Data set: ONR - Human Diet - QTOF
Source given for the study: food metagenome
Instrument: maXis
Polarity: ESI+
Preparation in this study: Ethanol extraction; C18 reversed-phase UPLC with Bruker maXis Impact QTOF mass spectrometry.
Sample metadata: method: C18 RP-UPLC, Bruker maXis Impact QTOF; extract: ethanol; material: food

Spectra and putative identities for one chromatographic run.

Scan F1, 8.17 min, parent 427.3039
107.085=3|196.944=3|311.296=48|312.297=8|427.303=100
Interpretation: Likely formula C22H44O6 ([M+Na]+, ion C22H44NaO6+). Likely class: Glycerolipids. This ion alone may not settle the call. (p = 0.91).
Fragment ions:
107.085 C8H11+
311.296 C20H39O2+
427.303 C22H44NaO6+ precursor

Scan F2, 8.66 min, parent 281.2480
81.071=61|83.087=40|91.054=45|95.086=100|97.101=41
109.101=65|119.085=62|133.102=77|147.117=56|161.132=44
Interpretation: The ion is C18H33O2+. Likely class: Fatty Acyls. (p = 1.00).
Fragment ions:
81.071 C6H9+
91.054 C7H7+
95.086 C7H11+
97.101 C7H13+
109.101 C8H13+
119.085 C9H11+
133.102 C10H13+
147.117 C11H15+

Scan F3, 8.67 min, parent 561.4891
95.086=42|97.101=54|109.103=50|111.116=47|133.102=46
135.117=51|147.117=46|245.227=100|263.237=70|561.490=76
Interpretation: The ion is C36H65O4+. Likely class: Fatty Acyls. (p = 1.00).
Fragment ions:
95.086 C7H11+
97.101 C7H13+
133.102 C10H13+
135.117 C10H15+
147.117 C11H15+
245.227 C18H29+
263.237 C18H31O+
561.490 C36H65O4+ precursor

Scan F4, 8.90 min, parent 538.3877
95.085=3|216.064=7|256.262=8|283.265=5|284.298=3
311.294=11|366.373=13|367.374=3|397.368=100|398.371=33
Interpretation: LPE 22:0, C27H56NO7P, [M+H]+; lysophosphatidylethanolamine by its class-specific fragments.
Fragment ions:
216.064 C5H15NO6P+
283.265 C18H35O2+
366.373 C24H48NO+
397.368 C25H49O3+

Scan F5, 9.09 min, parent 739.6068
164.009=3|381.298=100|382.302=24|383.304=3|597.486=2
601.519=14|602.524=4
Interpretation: The ion is C42H84NaO8+. (p = 0.96).
Fragment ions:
381.298 C21H42NaO4+
601.519 C39H69O4+

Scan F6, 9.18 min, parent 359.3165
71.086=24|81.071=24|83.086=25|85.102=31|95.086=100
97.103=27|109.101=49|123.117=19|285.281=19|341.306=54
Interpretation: Level 3: C21H42O4 | [M+H]+ | MG 18:0 or isomer. Class: monoacylglycerol.
Fragment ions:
71.086 C5H11+
81.071 C6H9+
83.086 C6H11+
85.102 C6H13+
95.086 C7H11+
109.101 C8H13+
123.117 C9H15+
341.306 C21H41O3+ loss of H2O

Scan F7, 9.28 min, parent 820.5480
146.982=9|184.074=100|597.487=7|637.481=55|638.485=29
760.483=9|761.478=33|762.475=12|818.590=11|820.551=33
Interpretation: The ion is C44H80NNaO9P+. Likely class: Glycerophospholipids. (p = 0.94).
Fragment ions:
146.982 C2H5NaO4P+
761.478 C41H71NaO9P+ loss of C3H9N
820.551 C44H80NNaO9P+ precursor

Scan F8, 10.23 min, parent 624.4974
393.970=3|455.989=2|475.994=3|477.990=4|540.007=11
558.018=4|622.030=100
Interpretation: Unassigned.

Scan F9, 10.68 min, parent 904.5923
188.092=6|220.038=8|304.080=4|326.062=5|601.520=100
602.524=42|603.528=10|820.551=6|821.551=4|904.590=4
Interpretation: The ion is C47H87NO13P+. Likely class: Glycerophospholipids. (p = 0.95).
Fragment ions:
188.092 C8H14NO4+
220.038 C7H11NO5P+
601.520 C39H69O4+
820.551 C46H79NO9P+ loss of CH8O4
904.590 C47H87NO13P+ precursor

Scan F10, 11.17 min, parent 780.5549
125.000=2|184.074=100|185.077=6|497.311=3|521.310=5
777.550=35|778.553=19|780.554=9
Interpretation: [M+H]+ of PC 36:5, C44H78NO8P (rule-based lipid annotation).
Fragment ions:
184.074 C5H15NO4P+
780.554 C44H79NO8P+ precursor

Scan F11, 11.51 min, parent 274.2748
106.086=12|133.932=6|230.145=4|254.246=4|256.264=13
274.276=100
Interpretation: The ion is C16H36NO2+. (p = 0.92).
Ranked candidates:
Palmitic acid, CCCCCCCCCCCCCCCC(=O)O as [M+NH4]+ 30%
Lauryldiethanolamine, CCCCCCCCCCCCN(CCO)CCO as [M+H]+ 7%
not listed 63%
Fragment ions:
106.086 C4H12NO2+
256.264 C16H34NO+ loss of H2O
274.276 C16H36NO2+ precursor

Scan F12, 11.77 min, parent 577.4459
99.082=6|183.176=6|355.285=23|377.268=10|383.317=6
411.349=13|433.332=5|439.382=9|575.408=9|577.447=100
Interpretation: Likely formula C33H62O6 ([M+Na]+, ion C33H62NaO6+). Likely class: Glycerolipids. (p = 0.97).
Fragment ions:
183.176 C12H23O+
355.285 C21H39O4+
377.268 C21H38NaO4+
383.317 C23H43O4+
411.349 C25H47O4+
577.447 C33H62NaO6+ precursor
